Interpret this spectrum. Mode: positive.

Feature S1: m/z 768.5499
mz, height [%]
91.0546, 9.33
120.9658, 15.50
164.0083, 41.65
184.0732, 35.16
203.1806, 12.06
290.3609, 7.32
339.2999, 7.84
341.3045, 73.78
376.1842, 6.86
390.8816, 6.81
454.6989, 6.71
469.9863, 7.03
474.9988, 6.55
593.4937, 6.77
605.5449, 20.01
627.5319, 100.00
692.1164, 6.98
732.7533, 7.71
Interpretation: The ion is C43H79NO8P+. Class: Glycerophospholipids. Retention 4110 s.

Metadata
Species: Mus musculus
Acquired on: LTQ Orbitrap Velos
Preparation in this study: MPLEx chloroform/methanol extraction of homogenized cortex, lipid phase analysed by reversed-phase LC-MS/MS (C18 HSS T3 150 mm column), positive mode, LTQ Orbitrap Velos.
Treatment: West Nile virus E218A mutant
Extract: MPLEx chloroform/methanol, lipid phase
Time: 4 days
Strain: C57BL/6J
Method: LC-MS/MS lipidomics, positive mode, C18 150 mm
Material: brain cortex
Data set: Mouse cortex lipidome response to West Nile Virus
